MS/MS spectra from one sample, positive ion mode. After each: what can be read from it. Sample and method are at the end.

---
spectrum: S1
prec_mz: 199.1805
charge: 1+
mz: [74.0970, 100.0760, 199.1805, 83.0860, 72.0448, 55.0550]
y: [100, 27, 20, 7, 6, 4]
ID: Likely formula C11H22N2O ([M+H]+, ion C11H23N2O+). Likely class: Organic carbonic acids and derivatives. Estimated probability 0.96. RT 17.1 min.
Possible structures for C11H22N2O [M+H]+ (probability): 3-cyclohexyl-1,1-diethylurea, CCN(CC)C(=O)NC1CCCCC1, p=0.20 | something else, p=0.80
Peak formulas, by exact mass: 55.0550: C4H7+ | 72.0448: C3H6NO+ | 74.0970: C4H12N+ | 83.0860: C6H11+ | 100.0760: C5H10NO+ loss of C6H13N | 199.1805: precursor

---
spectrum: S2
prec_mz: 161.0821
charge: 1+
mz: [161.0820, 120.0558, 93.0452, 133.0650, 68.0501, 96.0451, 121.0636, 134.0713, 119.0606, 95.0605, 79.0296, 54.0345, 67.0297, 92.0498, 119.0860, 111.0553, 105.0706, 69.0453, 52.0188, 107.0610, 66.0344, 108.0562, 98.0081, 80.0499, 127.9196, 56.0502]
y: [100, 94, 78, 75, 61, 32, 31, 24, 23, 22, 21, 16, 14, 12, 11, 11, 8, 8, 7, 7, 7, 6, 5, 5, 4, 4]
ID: Ion formula C8H9N4+; adduct and structure open. Estimated probability 1.00. RT 17.1 min.
Peak formulas, by exact mass: 52.0188: C3H2N+ | 54.0345: C3H4N+ | 56.0502: C3H6N+ | 66.0344: C4H4N+ loss of C4H5N3 | 67.0297: C3H3N2+ loss of C5H6N2 | 68.0501: C4H6N+ loss of C4H3N3 | 69.0453: C3H5N2+ loss of C5H4N2 | 79.0296: C4H3N2+ loss of C4H6N2 | 80.0499: C5H6N+ loss of C3H3N3 | 92.0498: C6H6N+ loss of C2H3N3 | 93.0452: C5H5N2+ loss of C3H4N2 | 95.0605: C5H7N2+ loss of C3H2N2 | 107.0610: C6H7N2+ loss of C2H2N2 | 108.0562: C5H6N3+ loss of C3H3N | 119.0606: C7H7N2+ loss of CH2N2 | 120.0558: C6H6N3+ loss of C2H3N | 121.0636: C6H7N3+• | 134.0713: C7H8N3+ loss of HCN | 161.0820: precursor

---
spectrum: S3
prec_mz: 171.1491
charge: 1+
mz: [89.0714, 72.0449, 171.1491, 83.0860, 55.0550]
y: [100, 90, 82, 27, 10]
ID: Likely formula C9H18N2O ([M+H]+, ion C9H19N2O+). Estimated probability 0.90. RT 16.7 min.
Possible structures for C9H18N2O [M+H]+ (probability): 3-Cyclohexyl-1,1-dimethylurea, CN(C)C(=O)NC1CCCCC1, p=0.28 | something else, p=0.72
Peak formulas, by exact mass: 55.0550: C4H7+ | 72.0449: C3H6NO+ loss of C6H13N | 83.0860: C6H11+ loss of C3H8N2O | 89.0714: C3H9N2O+ loss of C6H10 | 171.1491: precursor

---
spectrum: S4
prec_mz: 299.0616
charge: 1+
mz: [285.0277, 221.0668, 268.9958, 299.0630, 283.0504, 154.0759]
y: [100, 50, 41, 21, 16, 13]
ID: No annotation. RT 17.1 min.

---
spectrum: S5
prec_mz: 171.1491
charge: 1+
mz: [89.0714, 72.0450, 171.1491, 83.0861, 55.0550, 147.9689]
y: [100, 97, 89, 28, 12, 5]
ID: Likely formula C9H18N2O ([M+H]+, ion C9H19N2O+). Estimated probability 0.90. RT 17.1 min.
Possible structures for C9H18N2O [M+H]+ (probability): 3-Cyclohexyl-1,1-dimethylurea, CN(C)C(=O)NC1CCCCC1, p=0.28 | something else, p=0.72
Peak formulas, by exact mass: 55.0550: C4H7+ | 72.0450: C3H6NO+ loss of C6H13N | 83.0861: C6H11+ loss of C3H8N2O | 89.0714: C3H9N2O+ loss of C6H10 | 171.1491: precursor

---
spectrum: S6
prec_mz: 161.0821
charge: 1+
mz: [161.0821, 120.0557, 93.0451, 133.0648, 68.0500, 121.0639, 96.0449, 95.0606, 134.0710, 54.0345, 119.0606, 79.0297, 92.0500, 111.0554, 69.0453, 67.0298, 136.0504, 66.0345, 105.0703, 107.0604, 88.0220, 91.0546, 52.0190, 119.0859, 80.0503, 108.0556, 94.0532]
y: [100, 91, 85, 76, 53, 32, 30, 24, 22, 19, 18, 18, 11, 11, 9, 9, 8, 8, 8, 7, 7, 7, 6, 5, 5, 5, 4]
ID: Ion formula C8H9N4+; adduct and structure open. Estimated probability 1.00. RT 16.9 min.
Peak formulas, by exact mass: 52.0190: C3H2N+ | 54.0345: C3H4N+ | 66.0345: C4H4N+ loss of C4H5N3 | 67.0298: C3H3N2+ loss of C5H6N2 | 68.0500: C4H6N+ loss of C4H3N3 | 69.0453: C3H5N2+ loss of C5H4N2 | 79.0297: C4H3N2+ loss of C4H6N2 | 80.0503: C5H6N+ loss of C3H3N3 | 92.0500: C6H6N+ loss of C2H3N3 | 93.0451: C5H5N2+ loss of C3H4N2 | 95.0606: C5H7N2+ loss of C3H2N2 | 107.0604: C6H7N2+ loss of C2H2N2 | 108.0556: C5H6N3+ loss of C3H3N | 119.0606: C7H7N2+ loss of CH2N2 | 120.0557: C6H6N3+ loss of C2H3N | 121.0639: C6H7N3+• | 161.0821: precursor

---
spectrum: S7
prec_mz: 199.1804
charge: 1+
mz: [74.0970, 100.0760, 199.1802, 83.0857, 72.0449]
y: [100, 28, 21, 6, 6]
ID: Likely formula C11H22N2O ([M+H]+, ion C11H23N2O+). Likely class: Organic carbonic acids and derivatives. Estimated probability 0.96. RT 16.7 min.
Possible structures for C11H22N2O [M+H]+ (probability): 3-cyclohexyl-1,1-diethylurea, CCN(CC)C(=O)NC1CCCCC1, p=0.20 | something else, p=0.80
Peak formulas, by exact mass: 72.0449: C3H6NO+ | 74.0970: C4H12N+ | 83.0857: C6H11+ | 100.0760: C5H10NO+ loss of C6H13N | 199.1802: precursor

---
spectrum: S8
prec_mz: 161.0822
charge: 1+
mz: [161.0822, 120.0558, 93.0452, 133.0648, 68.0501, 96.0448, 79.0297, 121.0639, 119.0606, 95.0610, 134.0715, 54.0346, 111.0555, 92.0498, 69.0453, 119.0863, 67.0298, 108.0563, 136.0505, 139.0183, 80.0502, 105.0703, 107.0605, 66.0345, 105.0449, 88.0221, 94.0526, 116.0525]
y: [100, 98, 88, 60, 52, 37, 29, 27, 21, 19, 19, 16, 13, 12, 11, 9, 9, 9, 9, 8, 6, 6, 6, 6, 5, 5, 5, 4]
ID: Ion formula C8H9N4+; adduct and structure open. Estimated probability 1.00. RT 17.0 min.
Peak formulas, by exact mass: 54.0346: C3H4N+ | 66.0345: C4H4N+ loss of C4H5N3 | 67.0298: C3H3N2+ loss of C5H6N2 | 68.0501: C4H6N+ loss of C4H3N3 | 69.0453: C3H5N2+ loss of C5H4N2 | 79.0297: C4H3N2+ loss of C4H6N2 | 80.0502: C5H6N+ loss of C3H3N3 | 92.0498: C6H6N+ loss of C2H3N3 | 93.0452: C5H5N2+ loss of C3H4N2 | 95.0610: C5H7N2+ loss of C3H2N2 | 105.0449: C6H5N2+ loss of C2H4N2 | 107.0605: C6H7N2+ loss of C2H2N2 | 108.0563: C5H6N3+ loss of C3H3N | 119.0606: C7H7N2+ loss of CH2N2 | 120.0558: C6H6N3+ loss of C2H3N | 121.0639: C6H7N3+• | 134.0715: C7H8N3+ loss of HCN | 161.0822: precursor

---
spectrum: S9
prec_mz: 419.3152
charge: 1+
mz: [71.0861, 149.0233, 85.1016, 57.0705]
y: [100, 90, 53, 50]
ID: Unassigned. RT 16.8 min.

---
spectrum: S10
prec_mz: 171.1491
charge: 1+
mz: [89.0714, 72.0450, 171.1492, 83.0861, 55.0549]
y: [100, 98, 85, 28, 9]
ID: Likely formula C9H18N2O ([M+H]+, ion C9H19N2O+). Estimated probability 0.91. RT 16.8 min.
Possible structures for C9H18N2O [M+H]+ (probability): 3-Cyclohexyl-1,1-dimethylurea, CN(C)C(=O)NC1CCCCC1, p=0.28 | something else, p=0.72
Peak formulas, by exact mass: 55.0549: C4H7+ | 72.0450: C3H6NO+ loss of C6H13N | 83.0861: C6H11+ loss of C3H8N2O | 89.0714: C3H9N2O+ loss of C6H10 | 171.1492: precursor

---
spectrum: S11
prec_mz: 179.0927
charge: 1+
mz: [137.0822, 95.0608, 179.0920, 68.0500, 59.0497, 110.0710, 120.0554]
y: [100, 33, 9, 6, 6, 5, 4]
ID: Ion formula C8H11N4O+; adduct and structure open. Estimated probability 1.00. RT 17.0 min.
Peak formulas, by exact mass: 59.0497: C3H7O+ | 68.0500: C4H6N+ | 95.0608: C5H7N2+ loss of C3H4N2O | 110.0710: C5H8N3+ loss of C3H3NO | 120.0554: C6H6N3+ loss of C2H5NO | 137.0822: C6H9N4+ loss of C2H2O | 179.0920: precursor

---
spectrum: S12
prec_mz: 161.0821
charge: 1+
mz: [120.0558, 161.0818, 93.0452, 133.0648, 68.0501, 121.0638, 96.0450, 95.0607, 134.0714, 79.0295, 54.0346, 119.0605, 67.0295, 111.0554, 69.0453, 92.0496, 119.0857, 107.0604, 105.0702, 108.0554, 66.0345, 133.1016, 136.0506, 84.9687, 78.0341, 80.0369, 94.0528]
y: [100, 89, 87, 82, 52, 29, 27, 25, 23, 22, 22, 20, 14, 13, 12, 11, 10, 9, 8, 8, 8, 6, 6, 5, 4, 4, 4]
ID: Ion formula C8H9N4+; adduct and structure open. Estimated probability 1.00. RT 16.7 min.
Peak formulas, by exact mass: 54.0346: C3H4N+ | 66.0345: C4H4N+ loss of C4H5N3 | 67.0295: C3H3N2+ loss of C5H6N2 | 68.0501: C4H6N+ loss of C4H3N3 | 69.0453: C3H5N2+ loss of C5H4N2 | 78.0341: C5H4N+ loss of C3H5N3 | 79.0295: C4H3N2+ loss of C4H6N2 | 92.0496: C6H6N+ loss of C2H3N3 | 93.0452: C5H5N2+ loss of C3H4N2 | 95.0607: C5H7N2+ loss of C3H2N2 | 107.0604: C6H7N2+ loss of C2H2N2 | 108.0554: C5H6N3+ loss of C3H3N | 119.0605: C7H7N2+ loss of CH2N2 | 120.0558: C6H6N3+ loss of C2H3N | 121.0638: C6H7N3+• | 134.0714: C7H8N3+ loss of HCN | 161.0818: precursor

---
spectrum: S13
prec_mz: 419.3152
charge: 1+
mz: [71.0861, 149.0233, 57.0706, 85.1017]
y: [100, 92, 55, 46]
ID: No annotation. RT 16.8 min.

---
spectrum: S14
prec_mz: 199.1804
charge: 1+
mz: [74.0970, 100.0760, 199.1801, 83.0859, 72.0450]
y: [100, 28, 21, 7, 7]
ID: Likely formula C11H22N2O ([M+H]+, ion C11H23N2O+). Likely class: Organic carbonic acids and derivatives. Estimated probability 0.96. RT 16.9 min.
Possible structures for C11H22N2O [M+H]+ (probability): 3-cyclohexyl-1,1-diethylurea, CCN(CC)C(=O)NC1CCCCC1, p=0.20 | something else, p=0.80
Peak formulas, by exact mass: 72.0450: C3H6NO+ | 74.0970: C4H12N+ | 83.0859: C6H11+ | 100.0760: C5H10NO+ loss of C6H13N | 199.1801: precursor

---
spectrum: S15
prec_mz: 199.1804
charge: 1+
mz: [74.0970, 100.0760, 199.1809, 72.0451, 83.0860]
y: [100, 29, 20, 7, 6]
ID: Likely formula C11H22N2O ([M+H]+, ion C11H23N2O+). Likely class: Organic carbonic acids and derivatives. Estimated probability 0.96. RT 16.6 min.
Possible structures for C11H22N2O [M+H]+ (probability): 3-cyclohexyl-1,1-diethylurea, CCN(CC)C(=O)NC1CCCCC1, p=0.20 | something else, p=0.80
Peak formulas, by exact mass: 72.0451: C3H6NO+ | 74.0970: C4H12N+ | 83.0860: C6H11+ | 100.0760: C5H10NO+ loss of C6H13N | 199.1809: precursor

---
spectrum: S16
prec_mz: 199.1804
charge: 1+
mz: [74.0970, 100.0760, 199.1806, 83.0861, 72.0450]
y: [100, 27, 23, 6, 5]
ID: Likely formula C11H22N2O ([M+H]+, ion C11H23N2O+). Estimated probability 0.96. RT 16.6 min.
Possible structures for C11H22N2O [M+H]+ (probability): 3-cyclohexyl-1,1-diethylurea, CCN(CC)C(=O)NC1CCCCC1, p=0.20 | something else, p=0.80
Peak formulas, by exact mass: 72.0450: C3H6NO+ | 74.0970: C4H12N+ | 83.0861: C6H11+ | 100.0760: C5H10NO+ loss of C6H13N | 199.1806: precursor

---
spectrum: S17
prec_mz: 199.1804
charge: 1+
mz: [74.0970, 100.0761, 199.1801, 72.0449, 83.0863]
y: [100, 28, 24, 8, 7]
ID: Likely formula C11H22N2O ([M+H]+, ion C11H23N2O+). Likely class: Organic carbonic acids and derivatives. Estimated probability 0.96. RT 17.0 min.
Possible structures for C11H22N2O [M+H]+ (probability): 3-cyclohexyl-1,1-diethylurea, CCN(CC)C(=O)NC1CCCCC1, p=0.20 | something else, p=0.80
Peak formulas, by exact mass: 72.0449: C3H6NO+ | 74.0970: C4H12N+ | 83.0863: C6H11+ | 100.0761: C5H10NO+ loss of C6H13N | 199.1801: precursor

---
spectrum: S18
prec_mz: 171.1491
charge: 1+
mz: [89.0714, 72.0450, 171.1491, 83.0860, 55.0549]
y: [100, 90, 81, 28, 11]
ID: Likely formula C9H18N2O ([M+H]+, ion C9H19N2O+). Estimated probability 0.91. RT 16.6 min.
Possible structures for C9H18N2O [M+H]+ (probability): 3-Cyclohexyl-1,1-dimethylurea, CN(C)C(=O)NC1CCCCC1, p=0.28 | something else, p=0.72
Peak formulas, by exact mass: 55.0549: C4H7+ | 72.0450: C3H6NO+ loss of C6H13N | 83.0860: C6H11+ loss of C3H8N2O | 89.0714: C3H9N2O+ loss of C6H10 | 171.1491: precursor

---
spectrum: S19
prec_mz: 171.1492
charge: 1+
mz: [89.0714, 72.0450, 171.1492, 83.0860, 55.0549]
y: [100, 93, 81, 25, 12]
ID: Likely formula C9H18N2O ([M+H]+, ion C9H19N2O+). Estimated probability 0.90. RT 17.0 min.
Possible structures for C9H18N2O [M+H]+ (probability): 3-Cyclohexyl-1,1-dimethylurea, CN(C)C(=O)NC1CCCCC1, p=0.28 | something else, p=0.72
Peak formulas, by exact mass: 55.0549: C4H7+ | 72.0450: C3H6NO+ loss of C6H13N | 83.0860: C6H11+ loss of C3H8N2O | 89.0714: C3H9N2O+ loss of C6H10 | 171.1492: precursor

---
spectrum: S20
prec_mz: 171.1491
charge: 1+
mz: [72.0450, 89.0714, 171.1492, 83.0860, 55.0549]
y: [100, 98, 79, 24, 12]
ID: Likely formula C9H18N2O ([M+H]+, ion C9H19N2O+). Estimated probability 0.90. RT 16.9 min.
Possible structures for C9H18N2O [M+H]+ (probability): 3-Cyclohexyl-1,1-dimethylurea, CN(C)C(=O)NC1CCCCC1, p=0.28 | something else, p=0.72
Peak formulas, by exact mass: 55.0549: C4H7+ | 72.0450: C3H6NO+ loss of C6H13N | 83.0860: C6H11+ loss of C3H8N2O | 89.0714: C3H9N2O+ loss of C6H10 | 171.1492: precursor

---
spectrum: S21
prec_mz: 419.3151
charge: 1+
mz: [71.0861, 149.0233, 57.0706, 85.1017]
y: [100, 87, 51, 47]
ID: Not annotated. RT 16.7 min.

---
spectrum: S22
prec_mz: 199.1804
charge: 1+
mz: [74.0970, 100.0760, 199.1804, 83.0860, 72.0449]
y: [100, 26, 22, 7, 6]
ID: Likely formula C11H22N2O ([M+H]+, ion C11H23N2O+). Likely class: Organic carbonic acids and derivatives. Estimated probability 0.96. RT 16.8 min.
Possible structures for C11H22N2O [M+H]+ (probability): 3-cyclohexyl-1,1-diethylurea, CCN(CC)C(=O)NC1CCCCC1, p=0.20 | something else, p=0.80
Peak formulas, by exact mass: 72.0449: C3H6NO+ | 74.0970: C4H12N+ | 83.0860: C6H11+ | 100.0760: C5H10NO+ loss of C6H13N | 199.1804: precursor

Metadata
Organism: Botrytis cinerea
Acquired on: Q Exactive HF
Treatment: monoculture
Method: native metabolomics, Q Exactive HF
Study: 20220712- Native metabolomics
Repository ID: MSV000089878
